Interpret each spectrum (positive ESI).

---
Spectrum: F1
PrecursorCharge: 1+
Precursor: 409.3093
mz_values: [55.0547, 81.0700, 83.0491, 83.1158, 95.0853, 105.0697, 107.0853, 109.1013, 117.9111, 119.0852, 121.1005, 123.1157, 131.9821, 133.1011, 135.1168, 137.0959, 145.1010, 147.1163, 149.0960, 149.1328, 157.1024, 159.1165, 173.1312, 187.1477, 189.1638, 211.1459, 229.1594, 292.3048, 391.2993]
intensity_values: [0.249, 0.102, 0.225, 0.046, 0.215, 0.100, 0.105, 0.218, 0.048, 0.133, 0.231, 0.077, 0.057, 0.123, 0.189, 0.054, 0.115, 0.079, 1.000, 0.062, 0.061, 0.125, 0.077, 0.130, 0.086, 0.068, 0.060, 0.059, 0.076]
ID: Best ion formula, uncertain: C28H41O2+. Estimated probability 0.75. RT = 389 s.
Peak assignments: m/z 55.0547 C4H7+; m/z 81.0700 C6H9+; m/z 83.0491 C5H7O+; m/z 95.0853 C7H11+; m/z 105.0697 C8H9+; m/z 107.0853 C8H11+; m/z 109.1013 C8H13+; m/z 119.0852 C9H11+; m/z 121.1005 C9H13+; m/z 123.1157 C9H15+; m/z 133.1011 C10H13+; m/z 135.1168 C10H15+; m/z 137.0959 C9H13O+; m/z 145.1010 C11H13+; m/z 147.1163 C11H15+; m/z 149.0960 C10H13O+; m/z 149.1328 C11H17+; m/z 159.1165 C12H15+; m/z 187.1477 C14H19+; m/z 189.1638 C14H21+; m/z 229.1594 C16H21O+; m/z 391.2993 C28H39O+ loss of H2O

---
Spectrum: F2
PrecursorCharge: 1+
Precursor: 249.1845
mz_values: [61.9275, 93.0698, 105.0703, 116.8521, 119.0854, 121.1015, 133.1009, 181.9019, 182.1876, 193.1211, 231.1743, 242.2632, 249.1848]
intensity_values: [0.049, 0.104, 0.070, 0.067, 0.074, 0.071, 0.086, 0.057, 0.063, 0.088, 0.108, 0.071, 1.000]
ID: The ion is C16H25O2+. Estimated probability 0.98. RT = 378 s.
Possible structures for C16H24O2 [M+H]+ (probability): CC(C)=C1CC2OC2(C)CCC2CC2(C)CC1=O, p=0.10; none of these, p=0.90
Peak assignments: m/z 93.0698 C7H9+; m/z 105.0703 C8H9+; m/z 119.0854 C9H11+; m/z 121.1015 C9H13+; m/z 133.1009 C10H13+; m/z 193.1211 C12H17O2+ loss of C4H8; m/z 231.1743 C16H23O+ loss of H2O; m/z 249.1848 C16H25O2+ (precursor)

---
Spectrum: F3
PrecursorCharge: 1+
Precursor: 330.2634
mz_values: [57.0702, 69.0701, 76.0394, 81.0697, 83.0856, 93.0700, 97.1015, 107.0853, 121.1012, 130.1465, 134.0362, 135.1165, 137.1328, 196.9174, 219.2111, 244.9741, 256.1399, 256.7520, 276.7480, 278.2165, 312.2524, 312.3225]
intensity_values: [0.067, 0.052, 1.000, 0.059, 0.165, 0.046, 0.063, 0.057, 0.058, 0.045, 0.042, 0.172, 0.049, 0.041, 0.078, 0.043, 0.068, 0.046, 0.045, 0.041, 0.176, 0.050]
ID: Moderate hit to 3-hydroxyhexadecanoyl glycine, CCCCCCCCCCCCCC(O)CC(=O)NCC(=O)O; C18H35NO4 as [M+H]+. The formula is firmer than the structure. Chain isomers are possible. (Organic acids and derivatives / Carboxylic acids and derivatives). RT = 390 s.
Peak assignments: m/z 57.0702 C4H9+; m/z 69.0701 C5H9+; m/z 76.0394 C2H6NO2+; m/z 81.0697 C6H9+; m/z 83.0856 C6H11+; m/z 93.0700 C7H9+; m/z 97.1015 C7H13+; m/z 107.0853 C8H11+; m/z 121.1012 C9H13+; m/z 135.1165 C10H15+; m/z 137.1328 C10H17+; m/z 219.2111 C16H27+; m/z 312.2524 C18H34NO3+ loss of H2O

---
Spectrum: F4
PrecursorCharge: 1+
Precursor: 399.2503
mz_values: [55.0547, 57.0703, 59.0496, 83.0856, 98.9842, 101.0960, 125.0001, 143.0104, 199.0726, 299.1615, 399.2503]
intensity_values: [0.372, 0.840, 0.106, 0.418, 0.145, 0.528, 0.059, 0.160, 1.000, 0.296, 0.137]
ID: [M+H]+ of C18H39O7P: Tri(butoxyethyl)phosphate, CCCCOCCOP(=O)(OCCOCCCC)OCCOCCCC. Likely class: Organic phosphoric acids and derivatives. Estimated probability 0.97. RT = 391 s.
Possible structures for C18H39O7P [M+H]+ (probability): Tri(butoxyethyl)phosphate, CCCCOCCOP(=O)(OCCOCCCC)OCCOCCCC, p=0.97; none of these, p=0.03
Peak assignments: m/z 55.0547 C4H7+; m/z 57.0703 C4H9+; m/z 59.0496 C3H7O+; m/z 83.0856 C6H11+; m/z 98.9842 H4O4P+; m/z 101.0960 C6H13O+; m/z 125.0001 C2H6O4P+; m/z 143.0104 C2H8O5P+; m/z 199.0726 C6H16O5P+; m/z 299.1615 C12H28O6P+; m/z 399.2503 C18H40O7P+ (precursor)

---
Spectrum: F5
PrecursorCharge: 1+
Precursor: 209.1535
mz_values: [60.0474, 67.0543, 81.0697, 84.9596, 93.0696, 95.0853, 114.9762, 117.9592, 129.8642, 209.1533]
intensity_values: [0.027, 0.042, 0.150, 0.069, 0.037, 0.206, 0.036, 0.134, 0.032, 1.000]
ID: The ion is C13H21O2+. Estimated probability 0.99. RT = 374 s.
Peak assignments: m/z 67.0543 C5H7+; m/z 81.0697 C6H9+; m/z 93.0696 C7H9+; m/z 95.0853 C7H11+; m/z 209.1533 C13H21O2+ (precursor)

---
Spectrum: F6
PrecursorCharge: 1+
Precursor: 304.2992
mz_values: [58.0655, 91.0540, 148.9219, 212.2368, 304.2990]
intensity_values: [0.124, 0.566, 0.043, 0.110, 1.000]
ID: [M]+ of C21H38N: Benzododecinium, CCCCCCCCCCCC[N+](C)(C)Cc1ccccc1, or an isomer much like it. Likely class: Benzene and substituted derivatives. Estimated probability 0.97. RT = 377 s.
Possible structures for C21H38N [M]+ (probability): Benzododecinium, CCCCCCCCCCCC[N+](C)(C)Cc1ccccc1, p=0.97; none of these, p=0.03
Peak assignments: m/z 58.0655 C3H8N+; m/z 91.0540 C7H7+; m/z 212.2368 C14H30N+ loss of C7H8; m/z 304.2990 C21H38N+ (precursor)

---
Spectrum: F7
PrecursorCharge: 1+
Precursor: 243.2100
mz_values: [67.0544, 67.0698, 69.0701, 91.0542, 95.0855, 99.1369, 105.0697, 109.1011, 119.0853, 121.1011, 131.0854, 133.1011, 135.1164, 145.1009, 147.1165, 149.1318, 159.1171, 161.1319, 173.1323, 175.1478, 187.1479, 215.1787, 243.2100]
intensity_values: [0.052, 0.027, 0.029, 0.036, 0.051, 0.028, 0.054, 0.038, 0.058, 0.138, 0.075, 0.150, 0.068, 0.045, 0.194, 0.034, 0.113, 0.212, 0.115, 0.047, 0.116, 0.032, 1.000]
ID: The ion is C18H27+. Estimated probability 1.00. RT = 373 s.
Peak assignments: m/z 67.0544 C5H7+; m/z 69.0701 C5H9+; m/z 91.0542 C7H7+; m/z 95.0855 C7H11+; m/z 105.0697 C8H9+; m/z 109.1011 C8H13+; m/z 119.0853 C9H11+; m/z 121.1011 C9H13+; m/z 131.0854 C10H11+; m/z 133.1011 C10H13+; m/z 135.1164 C10H15+; m/z 145.1009 C11H13+ loss of C7H14; m/z 147.1165 C11H15+ loss of C7H12; m/z 149.1318 C11H17+ loss of C7H10; m/z 159.1171 C12H15+ loss of C6H12; m/z 161.1319 C12H17+ loss of C6H10; m/z 173.1323 C13H17+ loss of C5H10; m/z 175.1478 C13H19+ loss of C5H8; m/z 187.1479 C14H19+ loss of C4H8; m/z 215.1787 C16H23+ loss of C2H4; m/z 243.2100 C18H27+ (precursor)

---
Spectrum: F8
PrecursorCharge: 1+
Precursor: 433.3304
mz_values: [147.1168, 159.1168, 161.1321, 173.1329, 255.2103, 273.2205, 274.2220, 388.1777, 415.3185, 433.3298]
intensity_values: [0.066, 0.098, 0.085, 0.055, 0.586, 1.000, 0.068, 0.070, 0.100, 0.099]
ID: The ion is C27H45O4+. Estimated probability 1.00. RT = 384 s.
Peak assignments: m/z 147.1168 C11H15+; m/z 159.1168 C12H15+; m/z 161.1321 C12H17+; m/z 173.1329 C13H17+; m/z 255.2103 C19H27+; m/z 273.2205 C19H29O+; m/z 415.3185 C27H43O3+ loss of H2O; m/z 433.3298 C27H45O4+ (precursor)

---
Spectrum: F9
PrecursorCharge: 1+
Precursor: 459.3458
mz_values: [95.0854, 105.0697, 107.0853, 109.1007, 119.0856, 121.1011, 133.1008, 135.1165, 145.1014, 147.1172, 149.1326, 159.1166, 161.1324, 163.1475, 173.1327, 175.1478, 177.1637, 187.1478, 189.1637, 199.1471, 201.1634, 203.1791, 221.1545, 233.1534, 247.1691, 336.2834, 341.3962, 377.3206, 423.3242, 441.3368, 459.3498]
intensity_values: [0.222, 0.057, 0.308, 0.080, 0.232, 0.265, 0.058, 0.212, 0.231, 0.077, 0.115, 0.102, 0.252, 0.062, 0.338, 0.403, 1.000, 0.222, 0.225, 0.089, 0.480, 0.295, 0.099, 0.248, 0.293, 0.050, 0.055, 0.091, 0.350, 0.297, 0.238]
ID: Ion C29H47O4+, likely [M+H]+ of C29H46O4; structure open. Likely class: Prenol lipids. Estimated probability 0.95. RT = 387 s.
Peak assignments: m/z 95.0854 C7H11+; m/z 105.0697 C8H9+; m/z 107.0853 C8H11+; m/z 109.1007 C8H13+; m/z 119.0856 C9H11+; m/z 121.1011 C9H13+; m/z 133.1008 C10H13+; m/z 135.1165 C10H15+; m/z 145.1014 C11H13+; m/z 147.1172 C11H15+; m/z 149.1326 C11H17+; m/z 159.1166 C12H15+; m/z 161.1324 C12H17+; m/z 163.1475 C12H19+; m/z 173.1327 C13H17+; m/z 175.1478 C13H19+; m/z 177.1637 C13H21+; m/z 187.1478 C14H19+; m/z 189.1637 C14H21+; m/z 199.1471 C15H19+; m/z 201.1634 C15H21+; m/z 203.1791 C15H23+; m/z 233.1534 C15H21O2+; m/z 247.1691 C16H23O2+; m/z 377.3206 C28H41+ loss of CH6O4; m/z 423.3242 C29H43O2+ loss of 2 H2O; m/z 441.3368 C29H45O3+ loss of H2O; m/z 459.3498 C29H47O4+ (precursor)

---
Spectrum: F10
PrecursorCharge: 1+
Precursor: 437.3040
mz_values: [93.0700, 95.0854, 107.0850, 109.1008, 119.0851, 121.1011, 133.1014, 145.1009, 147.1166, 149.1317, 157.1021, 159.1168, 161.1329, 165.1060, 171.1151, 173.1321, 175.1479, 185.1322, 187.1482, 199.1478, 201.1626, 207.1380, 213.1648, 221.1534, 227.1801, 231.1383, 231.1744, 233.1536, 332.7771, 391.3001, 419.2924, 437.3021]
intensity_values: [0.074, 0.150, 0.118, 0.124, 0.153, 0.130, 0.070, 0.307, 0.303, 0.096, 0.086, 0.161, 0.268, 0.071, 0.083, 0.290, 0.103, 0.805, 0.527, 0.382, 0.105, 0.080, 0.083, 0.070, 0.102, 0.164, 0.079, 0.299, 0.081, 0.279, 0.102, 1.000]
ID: The ion is C29H41O3+. Estimated probability 1.00. RT = 389 s.
Peak assignments: m/z 93.0700 C7H9+; m/z 95.0854 C7H11+; m/z 107.0850 C8H11+; m/z 109.1008 C8H13+; m/z 119.0851 C9H11+; m/z 121.1011 C9H13+; m/z 133.1014 C10H13+; m/z 145.1009 C11H13+; m/z 147.1166 C11H15+; m/z 149.1317 C11H17+; m/z 159.1168 C12H15+; m/z 161.1329 C12H17+; m/z 173.1321 C13H17+; m/z 175.1479 C13H19+; m/z 185.1322 C14H17+; m/z 187.1482 C14H19+; m/z 199.1478 C15H19+; m/z 201.1626 C15H21+; m/z 207.1380 C13H19O2+; m/z 221.1534 C14H21O2+; m/z 227.1801 C17H23+; m/z 231.1383 C15H19O2+; m/z 231.1744 C16H23O+; m/z 233.1536 C15H21O2+; m/z 391.3001 C28H39O+ loss of CH2O2; m/z 419.2924 C29H39O2+ loss of H2O; m/z 437.3021 C29H41O3+ (precursor)

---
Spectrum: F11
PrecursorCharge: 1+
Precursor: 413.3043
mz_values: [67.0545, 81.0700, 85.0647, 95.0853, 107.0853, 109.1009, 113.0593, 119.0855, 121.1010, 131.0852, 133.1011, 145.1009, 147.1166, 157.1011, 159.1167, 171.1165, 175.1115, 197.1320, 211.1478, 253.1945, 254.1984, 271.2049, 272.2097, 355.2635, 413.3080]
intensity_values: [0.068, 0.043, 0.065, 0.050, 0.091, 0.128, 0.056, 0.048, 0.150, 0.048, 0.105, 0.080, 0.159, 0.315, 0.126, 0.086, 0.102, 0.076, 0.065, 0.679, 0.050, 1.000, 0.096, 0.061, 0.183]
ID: The ion is C27H41O3+. Estimated probability 0.99. RT = 390 s.
Peak assignments: m/z 67.0545 C5H7+; m/z 81.0700 C6H9+; m/z 85.0647 C5H9O+; m/z 95.0853 C7H11+; m/z 107.0853 C8H11+; m/z 109.1009 C8H13+; m/z 113.0593 C6H9O2+; m/z 119.0855 C9H11+; m/z 121.1010 C9H13+; m/z 131.0852 C10H11+; m/z 133.1011 C10H13+; m/z 145.1009 C11H13+; m/z 147.1166 C11H15+; m/z 157.1011 C12H13+; m/z 159.1167 C12H15+; m/z 171.1165 C13H15+; m/z 175.1115 C12H15O+; m/z 197.1320 C15H17+; m/z 211.1478 C16H19+; m/z 253.1945 C19H25+; m/z 271.2049 C19H27O+; m/z 355.2635 C24H35O2+ loss of C3H6O; m/z 413.3080 C27H41O3+ (precursor)

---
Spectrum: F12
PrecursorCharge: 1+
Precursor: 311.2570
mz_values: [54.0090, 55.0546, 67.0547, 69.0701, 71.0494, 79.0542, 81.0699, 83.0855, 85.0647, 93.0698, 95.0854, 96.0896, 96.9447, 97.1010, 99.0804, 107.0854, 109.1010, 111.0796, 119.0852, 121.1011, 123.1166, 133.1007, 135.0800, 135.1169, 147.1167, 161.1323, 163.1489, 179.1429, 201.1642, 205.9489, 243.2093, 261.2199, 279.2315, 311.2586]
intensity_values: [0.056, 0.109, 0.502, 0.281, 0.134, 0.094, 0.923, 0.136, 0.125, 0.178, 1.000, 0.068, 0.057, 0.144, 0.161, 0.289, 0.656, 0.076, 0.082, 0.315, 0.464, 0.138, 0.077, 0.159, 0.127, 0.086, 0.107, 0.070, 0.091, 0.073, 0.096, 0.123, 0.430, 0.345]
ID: The ion is C19H35O3+. Likely class: Fatty Acyls. Estimated probability 1.00. RT = 373 s.
Peak assignments: m/z 55.0546 C4H7+; m/z 67.0547 C5H7+; m/z 69.0701 C5H9+; m/z 71.0494 C4H7O+; m/z 79.0542 C6H7+; m/z 81.0699 C6H9+; m/z 83.0855 C6H11+; m/z 85.0647 C5H9O+; m/z 93.0698 C7H9+; m/z 95.0854 C7H11+; m/z 97.1010 C7H13+; m/z 99.0804 C6H11O+; m/z 107.0854 C8H11+; m/z 109.1010 C8H13+; m/z 111.0796 C7H11O+; m/z 119.0852 C9H11+; m/z 121.1011 C9H13+; m/z 123.1166 C9H15+; m/z 133.1007 C10H13+; m/z 135.0800 C9H11O+; m/z 135.1169 C10H15+; m/z 147.1167 C11H15+; m/z 161.1323 C12H17+; m/z 163.1489 C12H19+; m/z 179.1429 C12H19O+; m/z 261.2199 C18H29O+ loss of CH6O2; m/z 279.2315 C18H31O2+ loss of CH4O; m/z 311.2586 C19H35O3+ (precursor)

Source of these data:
Species: Mus musculus
Acquired on: Q Exactive
Run details: method: C18 reverse phase, positive mode, Q Exactive; sleep: ad libitum; strain: C57BL/6N; material: stool; extract: methanol-water (1:1); latitude and longitude as deposited: 42.06 N, 87.67 W; treatment: BBS (control); time: necropsy
Data set: ONR Primary - Stool
